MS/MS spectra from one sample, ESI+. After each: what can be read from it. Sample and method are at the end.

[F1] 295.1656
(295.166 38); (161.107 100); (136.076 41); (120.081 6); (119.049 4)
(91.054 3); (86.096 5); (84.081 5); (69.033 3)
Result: Ion C15H23N2O4+, likely [M+H]+ of C15H22N2O4; structure open. Eluted at 2.7 min.
Peak formulas, by exact mass: 84.081 = C5H10N+ | 86.096 = C5H12N+ | 120.081 = C8H10N+ | 136.076 = C8H10NO+ | 161.107 = C10H13N2+ | 295.166 = precursor
Chance of each structure for C15H22N2O4 [M+H]+: Cc1cc2nc(C)n(CC(O)C(O)C(O)CO)c2cc1C (in silico), p=0.16 | something else, p=0.84

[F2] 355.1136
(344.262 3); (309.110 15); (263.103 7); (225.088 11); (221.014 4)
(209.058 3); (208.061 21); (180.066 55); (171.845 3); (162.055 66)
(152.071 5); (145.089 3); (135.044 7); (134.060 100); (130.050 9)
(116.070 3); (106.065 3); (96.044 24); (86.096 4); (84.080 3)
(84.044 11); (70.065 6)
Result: Tentative composition C15H19N2O8+. Eluted at 2.7 min.
Peak formulas, by exact mass: 70.065 = C4H8N+ | 84.044 = C4H6NO+ | 96.044 = C5H6NO+ | 130.050 = C5H8NO3+ | 134.060 = C8H8NO+ | 135.044 = C8H7O2+ | 152.071 = C8H10NO2+ | 162.055 = C9H8NO2+ | 180.066 = C9H10NO3+ | 208.061 = C10H10NO4+ | 263.103 = C13H15N2O4+ (loss of C2H4O4)

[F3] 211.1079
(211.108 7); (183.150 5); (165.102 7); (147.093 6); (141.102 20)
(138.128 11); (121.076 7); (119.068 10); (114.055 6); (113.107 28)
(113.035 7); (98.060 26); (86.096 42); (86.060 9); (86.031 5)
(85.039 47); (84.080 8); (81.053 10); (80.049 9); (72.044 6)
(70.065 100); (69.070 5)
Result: Ion C10H15N2O3+, likely [M+H]+ of C10H14N2O3; structure open. Likely class: Carboxylic acids and derivatives. Eluted at 2.7 min.
Peak formulas, by exact mass: 69.070 = C5H9+ | 70.065 = C4H8N+ | 72.044 = C3H6NO+ | 80.049 = C5H6N+ | 84.080 = C5H10N+ | 85.039 = C3H5N2O+ | 86.060 = C4H8NO+ | 86.096 = C5H12N+ | 98.060 = C5H8NO+ | 113.035 = C4H5N2O2+ (loss of C6H10O) | 113.107 = C6H13N2+ (loss of C4H2O3) | 114.055 = C5H8NO2+ (loss of C5H7NO) | 121.076 = C7H9N2+ (loss of C3H6O3) | 141.102 = C7H13N2O+ (loss of C3H2O2) | 147.093 = C9H11N2+ (loss of CH2O2 + H2O) | 165.102 = C9H13N2O+ (loss of CH2O2) | 211.108 = precursor
Chance of each structure for C10H14N2O3 [M+H]+: CC(=O)N1C(=O)C2CCCN2C(=O)C1C, p=0.06 | Cyclic-Pro-hyp, O=C1C2CC(O)CN2C(=O)C2CCCN12, p=0.04 | something else, p=0.90

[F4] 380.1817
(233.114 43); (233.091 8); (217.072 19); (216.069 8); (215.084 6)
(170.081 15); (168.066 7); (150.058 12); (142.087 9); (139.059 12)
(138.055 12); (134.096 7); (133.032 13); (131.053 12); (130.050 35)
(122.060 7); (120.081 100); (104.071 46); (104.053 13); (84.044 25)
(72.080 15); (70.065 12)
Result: Ion C18H26N3O6+, likely [M+H]+ of C18H25N3O6; structure open. Likely class: Carboxylic acids and derivatives. Eluted at 2.7 min.
Peak formulas, by exact mass: 70.065 = C4H8N+ | 72.080 = C4H10N+ | 84.044 = C4H6NO+ | 104.071 = C4H10NO2+ | 120.081 = C8H10N+ | 122.060 = C7H8NO+ | 130.050 = C5H8NO3+ | 134.096 = C9H12N+ | 138.055 = C7H8NO2+ | 142.087 = C7H12NO2+ | 168.066 = C8H10NO3+ | 170.081 = C8H12NO3+ | 233.091 = C12H13N2O3+ | 233.114 = C9H17N2O5+
Chance of each structure for C18H25N3O6 [M+H]+: NC(Cc1ccccc1)C(=O)NC(CCC(=O)NCCCC(=O)O)C(=O)O (in silico), p=0.11 | something else, p=0.89

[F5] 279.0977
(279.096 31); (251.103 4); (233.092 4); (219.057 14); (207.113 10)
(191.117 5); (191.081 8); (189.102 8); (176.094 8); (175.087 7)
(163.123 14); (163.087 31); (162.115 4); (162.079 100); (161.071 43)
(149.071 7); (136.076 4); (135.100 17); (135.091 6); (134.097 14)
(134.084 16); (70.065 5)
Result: Tentative composition C13H15N2O5+. Eluted at 2.7 min.
Peak formulas, by exact mass: 70.065 = C4H8N+ | 134.084 = C8H10N2+• | 134.097 = C9H12N+ | 135.091 = C8H11N2+ | 136.076 = C8H10NO+ | 149.071 = C8H9N2O+ | 161.071 = C9H9N2O+ | 162.079 = C9H10N2O+• | 163.087 = C9H11N2O+ | 163.123 = C10H15N2+ | 175.087 = C10H11N2O+ | 189.102 = C11H13N2O+ (loss of C2H2O4) | 191.081 = C10H11N2O2+ (loss of C3H4O3) | 191.117 = C11H15N2O+ (loss of C2O4) | 207.113 = C11H15N2O2+ (loss of C2O3) | 279.096 = precursor

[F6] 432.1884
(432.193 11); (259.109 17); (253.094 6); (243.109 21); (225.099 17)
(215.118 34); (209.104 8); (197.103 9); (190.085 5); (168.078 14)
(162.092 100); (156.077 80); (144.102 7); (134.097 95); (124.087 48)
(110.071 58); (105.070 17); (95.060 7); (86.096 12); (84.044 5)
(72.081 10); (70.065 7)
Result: Ion C20H26N5O6+, likely [M+H]+ of C20H25N5O6; structure open. Likely class: Carboxylic acids and derivatives. Eluted at 2.7 min.
Peak formulas, by exact mass: 70.065 = C4H8N+ | 72.081 = C4H10N+ | 84.044 = C4H6NO+ | 86.096 = C5H12N+ | 95.060 = C5H7N2+ | 105.070 = C8H9+ | 110.071 = C5H8N3+ | 124.087 = C6H10N3+ | 134.097 = C9H12N+ | 144.102 = C7H14NO2+ | 156.077 = C6H10N3O2+ | 162.092 = C10H12NO+ | 168.078 = C7H10N3O2+ | 190.085 = C11H12NO2+ | 197.103 = C8H13N4O2+ | 215.118 = C13H15N2O+ | 225.099 = C9H13N4O3+ | 243.109 = C9H15N4O4+ | 253.094 = C10H13N4O4+

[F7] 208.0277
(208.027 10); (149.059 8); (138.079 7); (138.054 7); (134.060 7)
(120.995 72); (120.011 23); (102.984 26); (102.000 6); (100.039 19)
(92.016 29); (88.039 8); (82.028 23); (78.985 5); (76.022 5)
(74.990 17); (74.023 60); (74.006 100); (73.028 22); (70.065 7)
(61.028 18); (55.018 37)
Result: Tentative composition C6H10NO5S+. Likely class: Carboxylic acids and derivatives. Eluted at 2.7 min.
Peak formulas, by exact mass: 55.018 = C3H3O+ | 61.028 = C2H5O2+ | 70.065 = C4H8N+ | 73.028 = C3H5O2+ | 74.006 = C2H4NS+ | 74.023 = C2H4NO2+ | 74.990 = C2H3OS+ | 76.022 = C2H6NS+ | 78.985 = CH3O2S+ | 82.028 = C4H4NO+ | 88.039 = C3H6NO2+ | 92.016 = C2H6NOS+ | 100.039 = C4H6NO2+ | 102.000 = C3H4NOS+ | 102.984 = C3H3O2S+ | 120.011 = C3H6NO2S+ (loss of C3H4O3) | 120.995 = C3H5O3S+ (loss of C3H5NO2) | 208.027 = precursor

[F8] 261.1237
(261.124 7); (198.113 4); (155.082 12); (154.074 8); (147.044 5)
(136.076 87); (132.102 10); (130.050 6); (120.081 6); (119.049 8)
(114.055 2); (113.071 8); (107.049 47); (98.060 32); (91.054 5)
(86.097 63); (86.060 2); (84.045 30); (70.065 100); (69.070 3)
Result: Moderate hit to cyclo(tyrosyl-prolyl), O=C1C(Cc2ccc(O)cc2)N=C(O)C2CCCN12; C14H16N2O3 as [M+H]+. The formula is firmer than the structure. Belongs to Carboxylic acids and derivatives. Eluted at 2.8 min.
Peak formulas, by exact mass: 70.065 = C4H8N+ | 98.060 = C5H8NO+ | 107.049 = C7H7O+ | 113.071 = C5H9N2O+ | 119.049 = C8H7O+ | 136.076 = C8H10NO+ | 147.044 = C9H7O2+ | 155.082 = C7H11N2O2+ | 261.124 = precursor

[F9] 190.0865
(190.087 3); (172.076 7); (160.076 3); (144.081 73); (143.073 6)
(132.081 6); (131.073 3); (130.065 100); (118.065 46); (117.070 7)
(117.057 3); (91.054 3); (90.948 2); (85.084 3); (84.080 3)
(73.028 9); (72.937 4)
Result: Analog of Indolelactic acid (O=C(O)C(O)Cc1c[nH]c2ccccc12); mass difference -15.9949, -O. (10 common, 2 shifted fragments) So [M+H]+ of C11H11NO2. The link is tentative. Eluted at 2.8 min.
Peak formulas, by exact mass: 91.054 = C7H7+ (loss of C4H5NO2) | 117.070 = C9H9+ (loss of C2H3NO2) | 118.065 = C8H8N+ (loss of C3H4O2) | 130.065 = C9H8N+ (loss of C2H4O2) | 132.081 = C9H10N+ (loss of C2H2O2) | 144.081 = C10H10N+ (loss of CH2O2) | 160.076 = C10H10NO+ (loss of CH2O) | 172.076 = C11H10NO+ (loss of H2O) | 190.087 = precursor

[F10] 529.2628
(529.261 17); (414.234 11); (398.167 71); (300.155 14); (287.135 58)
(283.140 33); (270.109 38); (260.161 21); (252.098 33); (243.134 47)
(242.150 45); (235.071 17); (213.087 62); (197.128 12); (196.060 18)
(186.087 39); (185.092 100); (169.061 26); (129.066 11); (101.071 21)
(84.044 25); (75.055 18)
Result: Ion C22H37N6O9+, likely [M+H]+ of C22H36N6O9; structure open. Likely class: Carboxylic acids and derivatives. Eluted at 2.8 min.
Peak formulas, by exact mass: 75.055 = C2H7N2O+ | 84.044 = C4H6NO+ | 101.071 = C4H9N2O+ | 129.066 = C5H9N2O2+ | 169.061 = C7H9N2O3+ | 185.092 = C8H13N2O3+ | 186.087 = C7H12N3O3+ | 196.060 = C9H10NO4+ | 197.128 = C10H17N2O2+ | 213.087 = C9H13N2O4+ | 235.071 = C11H11N2O4+ | 242.150 = C11H20N3O3+ | 243.134 = C11H19N2O4+ | 252.098 = C11H14N3O4+ | 260.161 = C11H22N3O4+ | 270.109 = C11H16N3O5+ | 287.135 = C11H19N4O5+ | 300.155 = C13H22N3O5+ | 398.167 = C16H24N5O7+ | 414.234 = C18H32N5O6+ | 529.261 = precursor

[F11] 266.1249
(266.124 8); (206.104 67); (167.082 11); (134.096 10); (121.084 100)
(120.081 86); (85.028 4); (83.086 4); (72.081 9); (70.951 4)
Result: Tentative composition C11H16N5O3+. Eluted at 2.8 min.
Peak formulas, by exact mass: 72.081 = C4H10N+ | 83.086 = C6H11+ | 85.028 = C4H5O2+ | 120.081 = C8H10N+ | 134.096 = C9H12N+ | 167.082 = C8H11N2O2+ (loss of C3H5N3O) | 206.104 = C9H12N5O+ (loss of C2H4O2) | 266.124 = precursor

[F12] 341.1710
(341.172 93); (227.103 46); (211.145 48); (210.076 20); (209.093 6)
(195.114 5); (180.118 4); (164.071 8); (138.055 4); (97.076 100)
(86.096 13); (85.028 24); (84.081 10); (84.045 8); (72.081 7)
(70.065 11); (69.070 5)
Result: Ion formula C16H25N2O6+; adduct and structure open. Likely class: Carboxylic acids and derivatives. Eluted at 2.8 min.
Peak formulas, by exact mass: 69.070 = C5H9+ | 70.065 = C4H8N+ | 72.081 = C4H10N+ | 84.045 = C4H6NO+ | 84.081 = C5H10N+ | 85.028 = C4H5O2+ | 86.096 = C5H12N+ | 97.076 = C5H9N2+ | 138.055 = C7H8NO2+ | 164.071 = C9H10NO2+ | 195.114 = C10H15N2O2+ | 210.076 = C10H12NO4+ | 211.145 = C11H19N2O2+ | 227.103 = C10H15N2O4+ | 341.172 = precursor

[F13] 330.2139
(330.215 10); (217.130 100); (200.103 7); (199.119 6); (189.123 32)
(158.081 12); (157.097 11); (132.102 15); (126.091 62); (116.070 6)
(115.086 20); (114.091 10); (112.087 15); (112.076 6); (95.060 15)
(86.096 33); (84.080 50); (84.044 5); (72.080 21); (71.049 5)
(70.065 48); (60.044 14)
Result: Ion C14H28N5O4+, likely [M+H]+ of C14H27N5O4; structure open. Eluted at 2.8 min.
Peak formulas, by exact mass: 60.044 = C2H6NO+ | 70.065 = C4H8N+ | 71.049 = C4H7O+ | 72.080 = C4H10N+ | 84.044 = C4H6NO+ | 84.080 = C5H10N+ | 86.096 = C5H12N+ | 95.060 = C5H7N2+ | 112.076 = C6H10NO+ | 112.087 = C5H10N3+ | 114.091 = C6H12NO+ | 115.086 = C5H11N2O+ | 116.070 = C5H10NO2+ | 126.091 = C7H12NO+ | 132.102 = C6H14NO2+ | 157.097 = C7H13N2O2+ | 158.081 = C7H12NO3+ | 189.123 = C8H17N2O3+ | 199.119 = C8H15N4O2+ | 200.103 = C8H14N3O3+ | 217.130 = C8H17N4O3+ | 330.215 = precursor

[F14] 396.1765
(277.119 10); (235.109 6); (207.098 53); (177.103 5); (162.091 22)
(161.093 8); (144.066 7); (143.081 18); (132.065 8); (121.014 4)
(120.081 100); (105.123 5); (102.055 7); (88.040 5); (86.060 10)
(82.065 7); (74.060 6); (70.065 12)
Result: Ion C18H26N3O7+, likely [M+H]+ of C18H25N3O7; structure open. Likely class: Carboxylic acids and derivatives. Eluted at 2.8 min.
Peak formulas, by exact mass: 70.065 = C4H8N+ | 74.060 = C3H8NO+ | 82.065 = C5H8N+ | 86.060 = C4H8NO+ | 88.040 = C3H6NO2+ | 102.055 = C4H8NO2+ | 120.081 = C8H10N+ | 121.014 = C3H5O5+ | 132.065 = C5H10NO3+ | 143.081 = C6H11N2O2+ | 144.066 = C6H10NO3+ | 161.093 = C6H13N2O3+ | 162.091 = C10H12NO+ | 177.103 = C10H13N2O+ | 207.098 = C7H15N2O5+ | 277.119 = C14H17N2O4+

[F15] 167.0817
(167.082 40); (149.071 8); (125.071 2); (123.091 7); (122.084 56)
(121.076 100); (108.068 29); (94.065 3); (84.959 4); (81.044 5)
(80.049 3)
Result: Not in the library, but it fragments like Trigonelline (C[n+]1cccc(C(=O)[O-])c1) offset by +29.0265 = +CH3N. (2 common, 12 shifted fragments) Ion C8H11N2O2+, neutral C8H10N2O2. The formula is firmer than the structure. Eluted at 2.8 min.
Peak formulas, by exact mass: 80.049 = C5H6N+ (loss of C3H5NO2) | 94.065 = C6H8N+ (loss of C2H3NO2) | 108.068 = C6H8N2+• | 121.076 = C7H9N2+ (loss of CH2O2) | 122.084 = C7H10N2+• | 123.091 = C7H11N2+ (loss of CO2) | 125.071 = C6H9N2O+ (loss of C2H2O) | 149.071 = C8H9N2O+ (loss of H2O) | 167.082 = precursor

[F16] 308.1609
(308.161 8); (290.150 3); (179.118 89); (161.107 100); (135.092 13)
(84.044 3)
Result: Tentative composition C15H22N3O4+. Eluted at 2.8 min.
Peak formulas, by exact mass: 135.092 = C8H11N2+ | 161.107 = C10H13N2+ | 179.118 = C10H15N2O+ | 308.161 = precursor

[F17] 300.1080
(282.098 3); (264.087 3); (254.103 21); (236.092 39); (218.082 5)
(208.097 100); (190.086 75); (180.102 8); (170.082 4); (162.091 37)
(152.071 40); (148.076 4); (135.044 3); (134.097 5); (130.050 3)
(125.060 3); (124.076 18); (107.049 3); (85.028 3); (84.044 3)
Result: Ion C13H18NO7+, likely [M+H]+ of C13H17NO7; structure open. Likely class: Carboxylic acids and derivatives. Eluted at 2.8 min.
Peak formulas, by exact mass: 124.076 = C7H10NO+ | 134.097 = C9H12N+ | 152.071 = C8H10NO2+ | 162.091 = C10H12NO+ | 170.082 = C8H12NO3+ | 180.102 = C10H14NO2+ | 190.086 = C11H12NO2+ | 208.097 = C11H14NO3+ (loss of C2H4O4) | 218.082 = C12H12NO3+ (loss of CH6O4) | 236.092 = C12H14NO4+ (loss of CH2O2 + H2O) | 254.103 = C12H16NO5+ (loss of CH2O2)

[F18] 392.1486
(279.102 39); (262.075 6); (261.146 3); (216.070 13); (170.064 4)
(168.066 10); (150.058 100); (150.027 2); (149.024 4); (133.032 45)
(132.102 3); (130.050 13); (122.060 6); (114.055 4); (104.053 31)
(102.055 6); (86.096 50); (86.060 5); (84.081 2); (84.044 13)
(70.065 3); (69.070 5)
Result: Ion C15H26N3O7S+, likely [M+H]+ of C15H25N3O7S; structure open. Likely class: Carboxylic acids and derivatives. Eluted at 2.9 min.
Peak formulas, by exact mass: 69.070 = C5H9+ | 84.044 = C4H6NO+ | 86.060 = C4H8NO+ | 86.096 = C5H12N+ | 102.055 = C4H8NO2+ | 104.053 = C4H10NS+ | 122.060 = C7H8NO+ | 130.050 = C5H8NO3+ | 133.032 = C5H9O2S+ | 149.024 = C8H5O3+ | 150.058 = C5H12NO2S+ | 168.066 = C8H10NO3+ | 216.070 = C9H14NO3S+ | 262.075 = C10H16NO5S+
Chance of each structure for C15H25N3O7S [M+H]+: CSCCC(NC(=O)CCC(NC(=O)C(C)NC(C)=O)C(=O)O)C(=O)O (in silico), p=0.16 | something else, p=0.84

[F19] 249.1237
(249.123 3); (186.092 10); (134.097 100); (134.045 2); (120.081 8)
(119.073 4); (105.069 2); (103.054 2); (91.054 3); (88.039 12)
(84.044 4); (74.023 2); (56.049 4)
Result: Ion C13H17N2O3+, likely [M+H]+ of C13H16N2O3; structure open. Eluted at 2.9 min.
Peak formulas, by exact mass: 56.049 = C3H6N+ | 84.044 = C4H6NO+ | 88.039 = C3H6NO2+ | 120.081 = C8H10N+ | 134.097 = C9H12N+ | 186.092 = C12H12NO+ (loss of CH5NO2) | 249.123 = precursor

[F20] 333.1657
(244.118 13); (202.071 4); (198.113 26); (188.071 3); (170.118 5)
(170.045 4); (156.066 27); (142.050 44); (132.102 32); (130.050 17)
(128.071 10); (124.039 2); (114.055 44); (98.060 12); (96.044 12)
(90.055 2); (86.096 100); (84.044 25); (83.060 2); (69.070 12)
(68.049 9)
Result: Ion C14H25N2O7+, likely [M+H]+ of C14H24N2O7; structure open. Likely class: Carboxylic acids and derivatives. Eluted at 2.9 min.
Peak formulas, by exact mass: 68.049 = C4H6N+ | 69.070 = C5H9+ | 84.044 = C4H6NO+ | 86.096 = C5H12N+ | 96.044 = C5H6NO+ | 98.060 = C5H8NO+ | 114.055 = C5H8NO2+ | 128.071 = C6H10NO2+ | 130.050 = C5H8NO3+ | 132.102 = C6H14NO2+ | 142.050 = C6H8NO3+ | 156.066 = C7H10NO3+ | 170.045 = C7H8NO4+ | 170.118 = C9H16NO2+ | 198.113 = C10H16NO3+ | 202.071 = C8H12NO5+ | 244.118 = C11H18NO5+ (loss of C3H7NO2)

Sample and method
Organism or sample type: Amycolatopsis japonicum
Instrument: Orbitrap ID-X
Preparation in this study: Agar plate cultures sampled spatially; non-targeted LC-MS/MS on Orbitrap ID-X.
This injection: setting: agar plate
Data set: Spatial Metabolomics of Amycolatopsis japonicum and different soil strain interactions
